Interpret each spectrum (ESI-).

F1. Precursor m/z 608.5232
vs over 70%: [562.5183 [C36H68NO3- loss of CH2O2]]
m 10 to 30%: [306.2788 [C20H36NO-]]
w up to 10%: [308.2942 [C20H38NO-], 441.5076, 562.4712, 263.2370 [C18H31O-], 546.6614, 357.2357, 238.7678, 90.9795, 100.0557, 81.9031]
ID: The ion is C37H70NO5-. Eluted at 477 s. CE 35.

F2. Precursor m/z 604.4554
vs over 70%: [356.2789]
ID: No annotation. Eluted at 477 s. CE 35.

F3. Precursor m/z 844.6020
vs over 70%: [784.5825 [C44H83NO8P- loss of C2H4O2], 295.2624 [C19H35O2-]]
s 30 to 70%: [281.2466 [C18H33O2-]]
m 10 to 30%: [100.9328, 115.9200, 158.9744, 814.4222]
w up to 10%: [631.6752 [C44H87O-], 247.9150, 272.0087, 227.9359, 122.9304, 169.0660 [C12H9O-], 208.0287, 151.8708, 99.1321, 93.0281]
ID: Fragments are those of a phosphatidylcholine. Mass fits PC 18:1_19:1, C45H86NO8P, as [M+HCOO]-. Eluted at 481 s. CE 35.

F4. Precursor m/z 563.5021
vs over 70%: [281.2470 [C18H33O2-]]
s 30 to 70%: [563.5017 [C36H67O4- (precursor)]]
m 10 to 30%: [299.2575 [C18H35O3-]]
ID: The ion is C36H67O4-. Eluted at 482 s. CE 35.

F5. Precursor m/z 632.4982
vs over 70%: [632.4989 [C36H71ClNO5- (precursor)]]
s 30 to 70%: [586.4932 [C35H69ClNO3- loss of CH2O2]]
m 10 to 30%: [82.9484, 389.3493, 237.8307, 161.0529, 418.3533 [C23H48NO5-], 452.7719, 101.0998]
ID: The ion is C36H71ClNO5-. Another ion of the same compound would help confirm this. Eluted at 487 s. CE 35.

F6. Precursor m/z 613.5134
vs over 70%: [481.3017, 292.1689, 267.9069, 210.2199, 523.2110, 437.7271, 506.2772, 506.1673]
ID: Not annotated. Eluted at 491 s. CE 35.

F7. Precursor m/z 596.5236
vs over 70%: [550.5184 [C35H68NO3- loss of CH2O2]]
m 10 to 30%: [294.2783 [C19H36NO-]]
w up to 10%: [308.2953, 268.2636 [C17H34NO-], 520.5102 [C34H66NO2- loss of C2H4O3], 237.2206 [C16H29O-], 518.4938, 512.4373]
ID: C35H69NO3, [M+HCOO]-: Cer 35:1;O2 or an isomer (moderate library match). Eluted at 492 s. CE 35.

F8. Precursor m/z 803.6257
vs over 70%: [743.6044 [C42H84N2O6P- loss of C2H4O2]]
m 10 to 30%: [168.0420 [C4H11NO4P-]]
w up to 10%: [513.6537, 417.9252, 496.4066, 222.2530, 534.6616, 214.0892]
ID: sphingomyelin; SM 38:1;O2; C43H87N2O6P; [M+HCOO]-. Only the total of carbons and double bonds is known. Eluted at 495 s. CE 35.

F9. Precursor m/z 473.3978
vs over 70%: [473.3980 [C31H53O3- (precursor)]]
w up to 10%: [204.1507, 205.1586 [C14H21O-], 249.1481 [C15H21O3-], 165.0910 [C10H13O2-]]
ID: Ion C31H53O3-, likely [M-H]- of C31H54O3; structure open. Eluted at 497 s. CE 35.
Ranked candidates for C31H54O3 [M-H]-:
- hexadecyl 3,5-ditert-butyl-4-hydroxybenzoate, CCCCCCCCCCCCCCCCOC(=O)c1cc(C(C)(C)C)c(O)c(C(C)(C)C)c1 (46%)
- hexadecyl 3,5-dibutyl-4-hydroxybenzoate, CCCCCCCCCCCCCCCCOC(=O)c1cc(CCCC)c(O)c(CCCC)c1 (12%)
- hexadecyl 4-hydroxy-3,5-bis(2-methylpropyl)benzoate, CCCCCCCCCCCCCCCCOC(=O)c1cc(CC(C)C)c(O)c(CC(C)C)c1 (4%)
- other (38%)

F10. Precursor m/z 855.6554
vs over 70%: [795.6351 [C46H88N2O6P- loss of C2H4O2]]
m 10 to 30%: [168.0420 [C4H11NO4P-]]
ID: Ion C48H92N2O8P-, likely [M+HCOO]- of C47H91N2O6P; structure open. Likely class: Sphingolipids. Eluted at 498 s. CE 35.

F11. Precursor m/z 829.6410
vs over 70%: [769.6188 [C44H86N2O6P- loss of C2H4O2]]
m 10 to 30%: [168.0419 [C4H11NO4P-]]
ID: sphingomyelin; SM 40:2;O2; C45H89N2O6P; [M+HCOO]-. Eluted at 499 s. CE 35.

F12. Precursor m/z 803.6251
vs over 70%: [743.6038 [C42H84N2O6P- loss of C2H4O2]]
m 10 to 30%: [168.0422 [C4H11NO4P-]]
ID: Lipid SM 38:1;O2 (C43H87N2O6P, [M+HCOO]-); chains and positions are not fixed. Eluted at 501 s. CE 35.

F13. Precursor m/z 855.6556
vs over 70%: [795.6351 [C46H88N2O6P- loss of C2H4O2]]
m 10 to 30%: [168.0420 [C4H11NO4P-]]
ID: Ion C48H92N2O8P-, likely [M+HCOO]- of C47H91N2O6P; structure open. Likely class: Sphingolipids. Eluted at 503 s. CE 35.

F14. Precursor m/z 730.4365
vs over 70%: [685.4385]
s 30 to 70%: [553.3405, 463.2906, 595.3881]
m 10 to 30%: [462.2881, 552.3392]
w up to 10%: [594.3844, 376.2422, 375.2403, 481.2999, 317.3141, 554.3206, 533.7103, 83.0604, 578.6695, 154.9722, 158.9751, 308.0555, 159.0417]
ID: Not annotated. Eluted at 504 s. CE 35.

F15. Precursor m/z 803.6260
vs over 70%: [743.6048 [C42H84N2O6P- loss of C2H4O2]]
m 10 to 30%: [168.0420 [C4H11NO4P-]]
w up to 10%: [720.1784, 315.1543, 623.8332, 525.5394, 412.4635, 446.8615, 383.3702, 165.0445, 166.1563]
ID: sphingomyelin; SM 38:1;O2; C43H87N2O6P; [M+HCOO]-. Eluted at 504 s. CE 35.

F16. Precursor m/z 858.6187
vs over 70%: [295.2626 [C19H35O2-], 794.5587, 798.5993 [C45H85NO8P- loss of C2H4O2]]
m 10 to 30%: [776.5474 [C41H79NO10P- loss of C6H10], 722.9988, 687.4830, 301.9180, 238.8870, 306.0591, 170.0467 [C7H8NO4-]]
w up to 10%: [112.1070, 93.0074]
ID: PC 19:1_19:1, C46H88NO8P, [M+HCOO]-; phosphatidylcholine by its class-specific fragments. Eluted at 504 s. CE 35.

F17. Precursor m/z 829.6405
vs over 70%: [769.6191 [C44H86N2O6P- loss of C2H4O2]]
m 10 to 30%: [168.0419 [C4H11NO4P-]]
ID: Lipid SM 40:2;O2 (C45H89N2O6P, [M+HCOO]-); chains and positions are not fixed. Eluted at 505 s. CE 35.

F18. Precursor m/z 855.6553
vs over 70%: [795.6345 [C46H88N2O6P- loss of C2H4O2]]
m 10 to 30%: [168.0419 [C4H11NO4P-]]
ID: Lipid SM 42:3;O2 (C47H91N2O6P, [M+HCOO]-); chains and positions are not fixed. Eluted at 506 s. CE 35.

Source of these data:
Sample origin: Homo sapiens
MS platform: Obitrap ID-X Tribrid
Run details: decomposition stage: Skeletonised; material: tibial bone; method: HILIC, negative ESI, metabolomics; clinical group: deceased body donor; time: 834 days post-mortem
Data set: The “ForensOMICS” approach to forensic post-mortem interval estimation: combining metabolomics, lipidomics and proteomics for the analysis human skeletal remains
